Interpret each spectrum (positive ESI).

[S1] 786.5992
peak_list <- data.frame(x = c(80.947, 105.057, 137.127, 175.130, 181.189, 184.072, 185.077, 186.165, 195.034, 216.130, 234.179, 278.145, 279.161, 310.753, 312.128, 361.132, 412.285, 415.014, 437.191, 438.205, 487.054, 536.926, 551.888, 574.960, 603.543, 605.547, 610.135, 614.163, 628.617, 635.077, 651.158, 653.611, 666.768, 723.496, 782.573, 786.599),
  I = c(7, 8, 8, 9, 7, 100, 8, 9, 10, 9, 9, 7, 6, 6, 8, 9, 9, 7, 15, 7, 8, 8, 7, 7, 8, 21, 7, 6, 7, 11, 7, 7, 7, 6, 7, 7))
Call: Lipid: PC 36:2 (C44H84NO8P, [M+H]+). Elutes at 384 s.
Peaks: 786.599 = C44H85NO8P+ precursor; 653.611 = C41H81O5+; 605.547 = C39H73O4+; 412.285 = C26H38NO3+

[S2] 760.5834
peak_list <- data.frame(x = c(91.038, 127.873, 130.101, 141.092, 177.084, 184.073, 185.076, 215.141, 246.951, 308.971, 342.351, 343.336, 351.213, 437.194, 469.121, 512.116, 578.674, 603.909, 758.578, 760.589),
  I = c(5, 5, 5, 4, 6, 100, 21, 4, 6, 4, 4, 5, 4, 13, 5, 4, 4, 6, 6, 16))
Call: Fragments are those of a phosphatidylcholine. Mass fits PC 34:1, C42H82NO8P, as [M+H]+. Only the total of carbons and double bonds is known. Elutes at 372 s.
Peaks: 760.589 = C42H83NO8P+ precursor; 343.336 = C25H43+; 215.141 = C15H19O+; 141.092 = C8H13O2+; 91.038 = C3H7O3+

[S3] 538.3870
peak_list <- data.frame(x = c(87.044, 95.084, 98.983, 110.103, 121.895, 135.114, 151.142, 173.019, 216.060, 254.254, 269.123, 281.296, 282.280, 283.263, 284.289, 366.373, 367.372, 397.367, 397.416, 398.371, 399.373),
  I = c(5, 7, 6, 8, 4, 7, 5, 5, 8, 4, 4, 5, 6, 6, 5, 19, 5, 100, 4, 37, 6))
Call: Lipid: LPE 22:0 (C27H56NO7P, [M+H]+). Branching and the place of the chain on the backbone are not determined. Elutes at 531 s.
Peaks: 397.367 = C25H49O3+; 366.373 = C24H48NO+; 283.263 = C18H35O2+; 282.280 = C18H36NO+; 173.019 = C3H10O6P+; 98.983 = H4O4P+; 95.084 = C7H11+; 87.044 = C4H7O2+

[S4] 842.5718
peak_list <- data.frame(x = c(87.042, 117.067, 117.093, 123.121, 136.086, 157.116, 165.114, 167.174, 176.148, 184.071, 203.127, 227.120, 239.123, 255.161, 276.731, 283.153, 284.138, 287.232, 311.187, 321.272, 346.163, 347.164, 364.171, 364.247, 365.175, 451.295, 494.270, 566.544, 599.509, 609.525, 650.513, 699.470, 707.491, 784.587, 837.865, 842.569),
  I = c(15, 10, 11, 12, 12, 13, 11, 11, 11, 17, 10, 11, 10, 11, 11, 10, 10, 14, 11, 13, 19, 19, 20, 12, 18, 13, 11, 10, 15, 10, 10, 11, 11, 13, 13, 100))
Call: Level 4: C49H81NO8P+. Elutes at 679 s.
Peaks: 842.569 = C49H81NO8P+ precursor; 699.470 = C42H68O6P+; 365.175 = C23H25O4+; 364.247 = C21H34NO4+; 347.164 = C23H23O3+; 283.153 = C15H23O5+; 203.127 = C10H19O4+

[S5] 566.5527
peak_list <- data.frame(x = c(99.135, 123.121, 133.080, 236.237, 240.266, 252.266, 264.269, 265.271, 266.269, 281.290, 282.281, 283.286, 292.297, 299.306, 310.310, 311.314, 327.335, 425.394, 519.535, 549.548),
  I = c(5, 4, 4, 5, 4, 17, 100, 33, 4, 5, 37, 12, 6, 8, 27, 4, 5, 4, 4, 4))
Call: ceramide; Cer 18:1;O2/18:0; C36H71NO3; [M+H]+. Double-bond positions are not determined. Elutes at 667 s.
Peaks: 310.310 = C20H40NO+; 292.297 = C20H38N+; 264.269 = C18H34N+; 252.266 = C17H34N+; 240.266 = C16H34N+; 236.237 = C16H30N+

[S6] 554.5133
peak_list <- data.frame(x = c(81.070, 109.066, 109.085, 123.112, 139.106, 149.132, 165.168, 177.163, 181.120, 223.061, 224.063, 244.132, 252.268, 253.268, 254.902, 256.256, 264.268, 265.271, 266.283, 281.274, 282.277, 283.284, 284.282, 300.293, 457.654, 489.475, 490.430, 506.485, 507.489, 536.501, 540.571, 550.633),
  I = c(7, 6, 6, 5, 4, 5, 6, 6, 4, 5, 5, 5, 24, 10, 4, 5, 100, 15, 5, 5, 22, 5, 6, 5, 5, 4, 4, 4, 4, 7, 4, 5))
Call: Likely formula C34H67NO4 ([M+H]+, ion C34H68NO4+). Confidence 0.93. Elutes at 711 s.
Peaks: 536.501 = C34H66NO3+; 282.277 = C18H36NO+; 266.283 = C18H36N+; 264.268 = C18H34N+; 252.268 = C17H34N+; 177.163 = C13H21+; 149.132 = C11H17+; 81.070 = C6H9+

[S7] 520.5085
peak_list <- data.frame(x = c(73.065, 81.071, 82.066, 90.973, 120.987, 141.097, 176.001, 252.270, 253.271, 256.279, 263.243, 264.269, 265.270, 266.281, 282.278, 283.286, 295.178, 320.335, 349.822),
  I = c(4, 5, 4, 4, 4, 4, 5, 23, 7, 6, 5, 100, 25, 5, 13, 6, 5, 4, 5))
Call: Level 3: Cer 18:1;O2/16:0 | C34H67NO3 | [M+H-H2O]+. Elutes at 755 s.
Peaks: 282.278 = C18H36NO+; 266.281 = C18H36N+; 264.269 = C18H34N+; 252.270 = C17H34N+; 82.066 = C5H8N+; 81.071 = C6H9+; 73.065 = C4H9O+

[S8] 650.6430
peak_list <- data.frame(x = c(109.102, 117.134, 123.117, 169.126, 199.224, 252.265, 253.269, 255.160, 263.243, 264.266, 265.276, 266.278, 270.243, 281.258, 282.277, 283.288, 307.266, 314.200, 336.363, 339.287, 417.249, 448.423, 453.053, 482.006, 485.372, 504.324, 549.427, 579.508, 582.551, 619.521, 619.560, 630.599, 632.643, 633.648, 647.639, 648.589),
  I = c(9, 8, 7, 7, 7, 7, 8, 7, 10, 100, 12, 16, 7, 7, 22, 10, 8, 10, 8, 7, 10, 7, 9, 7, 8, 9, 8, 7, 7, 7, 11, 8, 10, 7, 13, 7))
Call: Level 3: Cer 18:1;O2/24:0 | C42H83NO3 | [M+H]+. Double-bond positions are not determined. Elutes at 761 s.
Peaks: 339.287 = C21H39O3+; 336.363 = C23H46N+; 282.277 = C18H36NO+; 270.243 = C16H32NO2+; 264.266 = C18H34N+; 123.117 = C9H15+; 109.102 = C8H13+

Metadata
Source given for the study: Homo sapiens
MS platform: maXis
Study design: Cultured microbial communities from cystic fibrosis sputum were grown in tubes and sectioned along an oxygen gradient. Tubes were treated with antibiotics (tobramycin) or left untreated, and sections were profiled by LC-MS.
Preparation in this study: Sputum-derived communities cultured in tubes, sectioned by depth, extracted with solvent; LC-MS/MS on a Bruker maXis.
This injection: material: sputum culture section
Dataset: 3D WinCF Tubes
Tags: cystic fibrosis
